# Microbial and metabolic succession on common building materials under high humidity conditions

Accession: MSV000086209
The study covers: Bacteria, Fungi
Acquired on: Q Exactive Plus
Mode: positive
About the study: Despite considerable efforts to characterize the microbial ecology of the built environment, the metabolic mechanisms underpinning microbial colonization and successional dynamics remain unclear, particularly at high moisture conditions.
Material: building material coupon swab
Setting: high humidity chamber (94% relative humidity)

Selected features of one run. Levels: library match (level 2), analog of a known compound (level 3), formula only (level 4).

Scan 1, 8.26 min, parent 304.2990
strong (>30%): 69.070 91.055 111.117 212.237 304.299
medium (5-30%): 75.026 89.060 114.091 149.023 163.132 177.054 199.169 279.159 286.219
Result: Benzododecinium, CCCCCCCCCCCC[N+](C)(C)Cc1ccccc1 or a close isomer (C21H38N, [M]+).
Annotated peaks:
304.299 C21H38N+ (precursor)
212.237 C14H30N+ (loss of C7H8)
111.117 C8H15+
91.055 C7H7+
69.070 C5H9+
Candidates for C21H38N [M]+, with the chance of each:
Benzododecinium, CCCCCCCCCCCC[N+](C)(C)Cc1ccccc1 (0.90)
other (0.10)

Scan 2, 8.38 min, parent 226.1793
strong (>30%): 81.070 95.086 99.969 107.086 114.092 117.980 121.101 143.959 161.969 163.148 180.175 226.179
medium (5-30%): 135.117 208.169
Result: The ion is C13H24NO2+.
Annotated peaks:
226.179 C13H24NO2+ (precursor)
208.169 C13H22NO+ (loss of H2O)
180.175 C12H22N+ (loss of CH2O2)
163.148 C12H19+ (loss of CH5NO2)
135.117 C10H15+ (loss of C3H9NO2)
121.101 C9H13+
114.092 C6H12NO+
107.086 C8H11+
95.086 C7H11+
81.070 C6H9+

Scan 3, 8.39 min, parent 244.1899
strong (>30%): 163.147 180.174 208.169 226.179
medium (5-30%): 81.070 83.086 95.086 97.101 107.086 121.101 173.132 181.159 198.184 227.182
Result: Likely formula C13H25NO3 ([M+H]+, ion C13H26NO3+).
Annotated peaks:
226.179 C13H24NO2+ (loss of H2O)
208.169 C13H22NO+ (loss of 2 H2O)
198.184 C12H24NO+ (loss of CH2O2)
181.159 C12H21O+ (loss of CH5NO2)
180.174 C12H22N+ (loss of CH2O2 + H2O)
173.132 C13H17+ (loss of H9NO3)
163.147 C12H19+ (loss of CH7NO3)
121.101 C9H13+
107.086 C8H11+
97.101 C7H13+
95.086 C7H11+
83.086 C6H11+
81.070 C6H9+
Candidates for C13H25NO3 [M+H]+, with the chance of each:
13-amino-13-oxotridecanoic acid, NC(=O)CCCCCCCCCCCC(=O)O (in silico) (0.21)
other (0.79)

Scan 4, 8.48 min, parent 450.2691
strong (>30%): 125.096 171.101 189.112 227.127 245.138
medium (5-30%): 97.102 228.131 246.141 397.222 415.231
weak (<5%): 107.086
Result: Best ion formula, uncertain: C21H40NO9+.
Annotated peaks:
415.231 C21H35O8+ (loss of H2O + NH3)
397.222 C21H33O7+ (loss of 2 H2O + NH3)
245.138 C12H21O5+
227.127 C12H19O4+
189.112 C9H17O4+
171.101 C9H15O3+
125.096 C8H13O+
107.086 C8H11+
97.102 C7H13+

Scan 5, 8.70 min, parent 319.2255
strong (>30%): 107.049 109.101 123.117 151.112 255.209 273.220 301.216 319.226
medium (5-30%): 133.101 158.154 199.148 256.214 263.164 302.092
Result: The ion is C20H31O3+.
Annotated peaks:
319.226 C20H31O3+ (precursor)
301.216 C20H29O2+ (loss of H2O)
273.220 C19H29O+ (loss of CH2O2)
263.164 C16H23O3+ (loss of C4H8)
255.209 C19H27+ (loss of CH2O2 + H2O)
199.148 C15H19+
151.112 C10H15O+
133.101 C10H13+
123.117 C9H15+
109.101 C8H13+
107.049 C7H7O+

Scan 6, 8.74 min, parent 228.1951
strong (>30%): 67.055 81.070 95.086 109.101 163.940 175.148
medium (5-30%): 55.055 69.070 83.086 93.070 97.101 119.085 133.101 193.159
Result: The ion is C13H26NO2+.
Annotated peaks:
193.159 C13H21O+ (loss of H2O + NH3)
175.148 C13H19+ (loss of 2 H2O + NH3)
133.101 C10H13+ (loss of C3H13NO2)
119.085 C9H11+
109.101 C8H13+
97.101 C7H13+
95.086 C7H11+
93.070 C7H9+
83.086 C6H11+
81.070 C6H9+
69.070 C5H9+
67.055 C5H7+
55.055 C4H7+

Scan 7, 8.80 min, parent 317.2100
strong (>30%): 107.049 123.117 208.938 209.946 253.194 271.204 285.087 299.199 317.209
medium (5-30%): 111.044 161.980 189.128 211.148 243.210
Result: The ion is C20H29O3+.
Annotated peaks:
317.209 C20H29O3+ (precursor)
299.199 C20H27O2+ (loss of H2O)
271.204 C19H27O+ (loss of CH2O2)
253.194 C19H25+ (loss of CH2O2 + H2O)
243.210 C18H27+ (loss of C2H2O3)
211.148 C16H19+
189.128 C13H17O+
123.117 C9H15+
111.044 C6H7O2+
107.049 C7H7O+

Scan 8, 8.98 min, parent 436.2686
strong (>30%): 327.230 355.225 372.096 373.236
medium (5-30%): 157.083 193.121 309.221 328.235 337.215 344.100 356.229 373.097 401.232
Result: Likely formula C24H34O6 ([M+NH4]+, ion C24H38NO6+).
Annotated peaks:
401.232 C24H33O5+ (loss of H2O + NH3)
373.236 C23H33O4+ (loss of CH5NO2)
355.225 C23H31O3+ (loss of CH7NO3)
337.215 C23H29O2+ (loss of CH9NO4)
327.230 C22H31O2+
309.221 C22H29O+
193.121 C12H17O2+
Candidates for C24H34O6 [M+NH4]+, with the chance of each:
CC(C)C1=CC23CCC4C(C)(C(=O)O)CCCC4(C)C2CC1C(C(=O)O)C3C(=O)O (0.41)
CC(C)C1=CC23CCC4C(C)(C(=O)O)CCCC4(C)C2CC1C(OC=O)C3C(=O)O (0.11)
CC(C)C12C=C3C(CC4C(C)(C(=O)O)CCCC4(C)C3CC1)C(C(=O)O)C2C(=O)O (0.07)
CC(C)C1=CC23CCC4C(C)(C(=O)O)CCCC4(C)C2CC1C(OC=O)C3OC=O (0.04)
O=C(O)C1(CCCCCc2cc(O)c(O)cc2CCCCCC2(C(=O)O)CC2)CC1 (0.03)
other (0.34)

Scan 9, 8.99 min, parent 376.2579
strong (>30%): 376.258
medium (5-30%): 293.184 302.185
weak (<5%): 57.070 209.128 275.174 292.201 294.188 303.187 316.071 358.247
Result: The ion is C21H34N3O3+.
Annotated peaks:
376.258 C21H34N3O3+ (precursor)
358.247 C21H32N3O2+ (loss of H2O)
302.185 C17H24N3O2+ (loss of C4H10O)
293.184 C16H25N2O3+ (loss of C5H9N)
292.201 C16H26N3O2+ (loss of C5H8O)
275.174 C16H23N2O2+
209.128 C11H17N2O2+
57.070 C4H9+

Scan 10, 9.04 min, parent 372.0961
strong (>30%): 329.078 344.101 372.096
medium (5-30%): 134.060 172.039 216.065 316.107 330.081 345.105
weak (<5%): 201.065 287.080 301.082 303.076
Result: Likely formula C21H13N3O4 ([M+H]+, ion C21H14N3O4+).
Annotated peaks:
372.096 C21H14N3O4+ (precursor)
344.101 C20H14N3O3+ (loss of CO)
329.078 C19H11N3O3+•
316.107 C19H14N3O2+ (loss of C2O2)
303.076 C18H11N2O3+ (loss of C3H3NO)
287.080 C18H11N2O2+ (loss of C3H3NO2)
201.065 C11H9N2O2+
172.039 C10H6NO2+
Candidates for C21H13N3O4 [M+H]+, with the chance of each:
CN1C(=O)C2(c3ccccc31)c1c(c3ccccc3oc1=O)OC(=N)C2C#N (0.09)
Cc1cccc2c1NC(=O)C21C(C#N)=C(N)Oc2c1c(=O)oc1ccccc21 (0.07)
other (0.84)

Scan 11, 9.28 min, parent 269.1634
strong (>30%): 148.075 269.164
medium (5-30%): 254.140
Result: C17H20N2O, seen as [M+H]+; assigned to Michler`s ketone, CN(C)c1ccc(C(=O)c2ccc(N(C)C)cc2)cc1.
Annotated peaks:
269.164 C17H21N2O+ (precursor)
148.075 C9H10NO+ from *C(=O)c1ccc(N(C)C)cc1
Candidates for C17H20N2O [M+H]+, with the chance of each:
Michler`s ketone, CN(C)c1ccc(C(=O)c2ccc(N(C)C)cc2)cc1 (0.97)
other (0.03)

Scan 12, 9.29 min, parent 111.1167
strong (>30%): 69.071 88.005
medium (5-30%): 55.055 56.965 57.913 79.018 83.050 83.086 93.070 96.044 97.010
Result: The ion is C8H15+. Possibly formed in the source.
Annotated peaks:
83.086 C6H11+ (loss of C2H4)
69.071 C5H9+ (loss of C3H6)
55.055 C4H7+ (loss of C4H8)

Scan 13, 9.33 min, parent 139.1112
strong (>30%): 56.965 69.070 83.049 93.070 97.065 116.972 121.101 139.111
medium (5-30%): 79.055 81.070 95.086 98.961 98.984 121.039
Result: The ion is C9H15O+.
Annotated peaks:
139.111 C9H15O+ (precursor)
121.101 C9H13+ (loss of H2O)
97.065 C6H9O+ (loss of C3H6)
95.086 C7H11+ (loss of C2H4O)
93.070 C7H9+ (loss of C2H6O)
83.049 C5H7O+ (loss of C4H8)
81.070 C6H9+ (loss of C3H6O)
79.055 C6H7+ (loss of C3H8O)
69.070 C5H9+ (loss of C4H6O)
Candidates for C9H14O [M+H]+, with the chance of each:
2,4-Nonadienal, CCCCC=CC=CC=O (0.15)
Isophorone, CC1=CC(=O)CC(C)(C)C1 (0.10)
CC(C)C1C=CC(=O)CC1 (0.04)
other (0.71)

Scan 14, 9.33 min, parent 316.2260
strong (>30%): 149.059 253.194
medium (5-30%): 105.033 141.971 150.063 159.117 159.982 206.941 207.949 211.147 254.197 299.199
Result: Likely formula C20H26O2 ([M+NH4]+, ion C20H30NO2+).
Annotated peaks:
299.199 C20H27O2+ (loss of NH3)
253.194 C19H25+ (loss of CH5NO2)
211.147 C16H19+
159.117 C12H15+
149.059 C9H9O2+
105.033 C7H5O+
Candidates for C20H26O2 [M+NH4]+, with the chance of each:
CC(C)c1ccc2c(c1)CC1OC(=O)C3(C)CCCC2(C)C13 (0.10)
CC(C)c1ccc2c(c1)CCC1C3(C)CCCC21C(=O)OC3 (in silico) (0.06)
other (0.84)

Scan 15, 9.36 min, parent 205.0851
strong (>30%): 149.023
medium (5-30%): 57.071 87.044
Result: The ion is C12H13O3+.
Annotated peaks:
149.023 C8H5O3+ (loss of C4H8)
87.044 C4H7O2+
57.071 C4H9+

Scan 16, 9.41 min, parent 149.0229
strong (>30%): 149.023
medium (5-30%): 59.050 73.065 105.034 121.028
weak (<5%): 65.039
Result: The ion is C8H5O3+. Possibly formed in the source.
Annotated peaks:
149.023 C8H5O3+ (precursor)
121.028 C7H5O2+ (loss of CO)
105.034 C7H5O+ (loss of CO2)
65.039 C5H5+ (loss of C3O3)

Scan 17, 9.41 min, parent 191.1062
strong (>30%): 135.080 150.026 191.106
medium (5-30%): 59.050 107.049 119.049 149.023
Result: The ion is C12H15O2+. Possibly formed in the source.
Annotated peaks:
191.106 C12H15O2+ (precursor)
135.080 C9H11O+ (loss of C3H4O)
119.049 C8H7O+ (loss of C4H8O)
107.049 C7H7O+ (loss of C5H8O)
59.050 C3H7O+

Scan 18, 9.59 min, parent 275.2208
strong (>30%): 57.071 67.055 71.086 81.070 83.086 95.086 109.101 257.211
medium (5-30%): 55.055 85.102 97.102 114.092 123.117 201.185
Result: [M+H]+ of MG 12:0, C15H30O4.
Annotated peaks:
257.211 C15H29O3+ (loss of H2O)
201.185 C12H25O2+ (loss of C3H6O2)
123.117 C9H15+
109.101 C8H13+
97.102 C7H13+
95.086 C7H11+
85.102 C6H13+
83.086 C6H11+
81.070 C6H9+
71.086 C5H11+
67.055 C5H7+
57.071 C4H9+
55.055 C4H7+

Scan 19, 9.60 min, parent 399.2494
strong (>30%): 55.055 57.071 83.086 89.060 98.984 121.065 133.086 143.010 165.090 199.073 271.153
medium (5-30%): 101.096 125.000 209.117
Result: Tentative: Tri(butoxyethyl)phosphate (C18H39O7P, [M+H]+), CCCCOCCOP(=O)(OCCOCCCC)OCCOCCCC, or a close isomer.
Annotated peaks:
199.073 C6H16O5P+
143.010 C2H8O5P+
125.000 C2H6O4P+
101.096 C6H13O+
98.984 H4O4P+
89.060 C4H9O2+
83.086 C6H11+
57.071 C4H9+
55.055 C4H7+

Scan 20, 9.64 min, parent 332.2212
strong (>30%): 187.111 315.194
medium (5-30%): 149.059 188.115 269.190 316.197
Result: The ion is C20H30NO3+.
Annotated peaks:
315.194 C20H27O3+ (loss of NH3)
269.190 C19H25O+ (loss of CH5NO2)
187.111 C13H15O+
149.059 C9H9O2+

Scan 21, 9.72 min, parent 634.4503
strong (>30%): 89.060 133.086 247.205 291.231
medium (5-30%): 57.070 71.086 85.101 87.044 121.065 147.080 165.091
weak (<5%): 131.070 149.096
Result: Neutral formula C33H60O10 ([M+NH4]+); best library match Nonoxynol-9, SMILES CCCCCCCCCc1ccc(OCCOCCOCCOCCOCCOCCOCCOCCOCCO)cc1.
Annotated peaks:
291.231 C19H31O2+ from *CCOCCOc1ccc(CCCCCCCCC)cc1
247.205 C17H27O+ from *CCOc1ccc(CCCCCCCCC)cc1
165.091 C10H13O2+
149.096 C10H13O+
147.080 C10H11O+
133.086 C6H13O3+ from *CCOCCOCCO
131.070 C6H11O3+
121.065 C8H9O+
89.060 C4H9O2+ from *CCOCCO
87.044 C4H7O2+
85.101 C6H13+ from *CCCCCC
71.086 C5H11+ from *CCCCC
57.070 C4H9+ from *CCCC

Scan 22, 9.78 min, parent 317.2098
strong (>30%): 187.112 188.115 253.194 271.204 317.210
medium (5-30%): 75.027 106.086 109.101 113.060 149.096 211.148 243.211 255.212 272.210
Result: The ion is C20H29O3+.
Annotated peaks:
317.210 C20H29O3+ (precursor)
271.204 C19H27O+ (loss of CH2O2)
253.194 C19H25+ (loss of CH2O2 + H2O)
243.211 C18H27+ (loss of C2H2O3)
211.148 C16H19+
187.112 C13H15O+
149.096 C10H13O+
113.060 C6H9O2+
109.101 C8H13+

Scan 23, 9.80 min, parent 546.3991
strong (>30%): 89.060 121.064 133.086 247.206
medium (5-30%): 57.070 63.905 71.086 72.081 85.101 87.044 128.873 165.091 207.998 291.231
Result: Likely formula C29H52O8 ([M+NH4]+, ion C29H56NO8+). Class: Phenol ethers.
Annotated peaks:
291.231 C19H31O2+
247.206 C17H27O+
165.091 C10H13O2+
121.064 C8H9O+
87.044 C4H7O2+
85.101 C6H13+
71.086 C5H11+
57.070 C4H9+
Candidates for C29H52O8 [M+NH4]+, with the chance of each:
CCCCCCCCCc1ccc(OCCOCCOCCOCCOCCOCCOCCO)cc1 (0.49)
CCCCCCC(C)(C)c1ccc(OCCOCCOCCOCCOCCOCCOCCO)cc1 (0.06)
CCC(C)CCC(CC)c1ccc(OCCOCCOCCOCCOCCOCCOCCO)cc1 (0.05)
CC(C)CCCCCCc1ccc(OCCOCCOCCOCCOCCOCCOCCO)cc1 (0.03)
other (0.37)

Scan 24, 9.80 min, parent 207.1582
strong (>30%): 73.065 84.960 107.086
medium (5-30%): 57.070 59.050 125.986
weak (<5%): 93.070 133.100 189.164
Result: Likely formula C10H22O4 ([M+H]+, ion C10H23O4+).
Annotated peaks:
107.086 C8H11+
93.070 C7H9+
73.065 C4H9O+
59.050 C3H7O+
57.070 C4H9+
Candidates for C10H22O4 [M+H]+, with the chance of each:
COCC(C)OCC(C)OCC(C)O (0.44)
2-[2-(2-methoxypropoxy)propoxy]propan-1-ol, COC(C)COC(C)COC(C)CO (0.04)
other (0.52)

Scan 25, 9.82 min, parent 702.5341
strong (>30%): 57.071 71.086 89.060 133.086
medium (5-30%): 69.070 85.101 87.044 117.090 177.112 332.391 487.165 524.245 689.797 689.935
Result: Likely formula C35H72O12 ([M+NH4]+, ion C35H76NO12+).
Annotated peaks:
177.112 C8H17O4+
133.086 C6H13O3+
117.090 C6H13O2+
89.060 C4H9O2+
87.044 C4H7O2+
85.101 C6H13+
71.086 C5H11+
69.070 C5H9+
57.071 C4H9+
Candidates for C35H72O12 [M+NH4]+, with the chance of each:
CCCCCCCCCCCCCOCCOCCOCCOCCOCCOCCOCCOCCOCCOCCOCCO (0.30)
CC(C)CCCCCCCCCCOCCOCCOCCOCCOCCOCCOCCOCCOCCOCCOCCO (0.08)
other (0.62)

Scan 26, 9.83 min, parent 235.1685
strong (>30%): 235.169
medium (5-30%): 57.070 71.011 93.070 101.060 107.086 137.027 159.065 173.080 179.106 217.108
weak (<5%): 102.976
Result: Likely formula C15H22O2 ([M+H]+, ion C15H23O2+).
Annotated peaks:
235.169 C15H23O2+ (precursor)
179.106 C11H15O2+ (loss of C4H8)
107.086 C8H11+
101.060 C5H9O2+
93.070 C7H9+
57.070 C4H9+
Candidates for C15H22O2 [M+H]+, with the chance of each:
3,5-Ditert-butyl-4-hydroxybenzaldehyde, CC(C)(C)c1cc(C=O)cc(C(C)(C)C)c1O (0.30)
3,5-Di-tert-butylsalicylaldehyde, CC(C)(C)c1cc(C=O)c(O)c(C(C)(C)C)c1 (0.07)
other (0.63)

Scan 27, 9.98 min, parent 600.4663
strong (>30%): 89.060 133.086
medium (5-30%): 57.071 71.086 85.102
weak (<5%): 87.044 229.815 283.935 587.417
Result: C30H62O10, [M+NH4]+: Polidocanol or an isomer (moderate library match). CCCCCCCCCCCCOCCOCCOCCOCCOCCOCCOCCOCCOCCO Chain isomers are possible.
Annotated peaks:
133.086 C6H13O3+
89.060 C4H9O2+
85.102 C6H13+
71.086 C5H11+
57.071 C4H9+

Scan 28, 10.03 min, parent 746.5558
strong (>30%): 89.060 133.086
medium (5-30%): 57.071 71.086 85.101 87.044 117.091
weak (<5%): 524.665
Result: Likely formula C37H76O13 ([M+NH4]+, ion C37H80NO13+). Class: Organooxygen compounds.
Annotated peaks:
133.086 C6H13O3+
117.091 C6H13O2+
89.060 C4H9O2+
87.044 C4H7O2+
85.101 C6H13+
71.086 C5H11+
57.071 C4H9+
Candidates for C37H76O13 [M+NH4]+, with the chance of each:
CCCCCCCCCCCCCOCCOCCOCCOCCOCCOCCOCCOCCOCCOCCOCCOCCO (0.30)
CC(C)CCCCCCCCCCOCCOCCOCCOCCOCCOCCOCCOCCOCCOCCOCCOCCO (0.06)
other (0.64)

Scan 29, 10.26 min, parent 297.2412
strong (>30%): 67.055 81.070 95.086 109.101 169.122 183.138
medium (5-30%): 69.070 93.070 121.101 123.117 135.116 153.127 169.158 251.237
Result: The ion is C18H33O3+.
Annotated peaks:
251.237 C17H31O+ (loss of CH2O2)
183.138 C11H19O2+
169.158 C11H21O+
169.122 C10H17O2+
153.127 C10H17O+
135.116 C10H15+
123.117 C9H15+
121.101 C9H13+
109.101 C8H13+
95.086 C7H11+
93.070 C7H9+
81.070 C6H9+
69.070 C5H9+
67.055 C5H7+

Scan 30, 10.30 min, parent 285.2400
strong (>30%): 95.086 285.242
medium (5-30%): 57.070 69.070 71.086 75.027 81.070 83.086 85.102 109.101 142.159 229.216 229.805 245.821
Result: The ion is C17H33O3+.
Annotated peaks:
285.242 C17H33O3+ (precursor)
229.216 C14H29O2+ (loss of C3H4O)
109.101 C8H13+
95.086 C7H11+
85.102 C6H13+
83.086 C6H11+
81.070 C6H9+
71.086 C5H11+
69.070 C5H9+
57.070 C4H9+

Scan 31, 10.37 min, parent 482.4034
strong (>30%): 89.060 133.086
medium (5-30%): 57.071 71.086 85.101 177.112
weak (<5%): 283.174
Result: Likely formula C25H52O7 ([M+NH4]+, ion C25H56NO7+).
Annotated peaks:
283.174 C12H27O7+
85.101 C6H13+
71.086 C5H11+
57.071 C4H9+
Candidates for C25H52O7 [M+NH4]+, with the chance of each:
CCCCCCCCCCCCCOCCOCCOCCOCCOCCOCCO (0.30)
CC(C)CCCCCCCCCCOCCOCCOCCOCCOCCOCCO (0.11)
other (0.59)

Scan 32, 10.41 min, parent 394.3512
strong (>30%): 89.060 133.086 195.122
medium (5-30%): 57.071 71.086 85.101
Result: Likely formula C21H44O5 ([M+NH4]+, ion C21H48NO5+).
Annotated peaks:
195.122 C8H19O5+
85.101 C6H13+
71.086 C5H11+
57.071 C4H9+
Candidates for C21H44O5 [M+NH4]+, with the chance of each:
2-[2-[2-(2-tridecoxyethoxy)ethoxy]ethoxy]ethanol, CCCCCCCCCCCCCOCCOCCOCCOCCO (0.30)
2-[2-[2-[2-(11-methyldodecoxy)ethoxy]ethoxy]ethoxy]ethanol, CC(C)CCCCCCCCCCOCCOCCOCCOCCO (0.05)
other (0.65)

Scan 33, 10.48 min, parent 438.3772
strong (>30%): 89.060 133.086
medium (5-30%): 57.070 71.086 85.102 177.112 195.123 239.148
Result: Likely formula C23H48O6 ([M+NH4]+, ion C23H52NO6+).
Annotated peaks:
239.148 C10H23O6+
195.123 C8H19O5+
85.102 C6H13+
71.086 C5H11+
57.070 C4H9+
Candidates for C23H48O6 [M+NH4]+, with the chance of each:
2-[2-[2-[2-(2-tridecoxyethoxy)ethoxy]ethoxy]ethoxy]ethanol, CCCCCCCCCCCCCOCCOCCOCCOCCOCCO (0.30)
CCCCCCCCCCCC(C)OCCOCCOCCOCCOCCO (in silico) (0.07)
other (0.63)
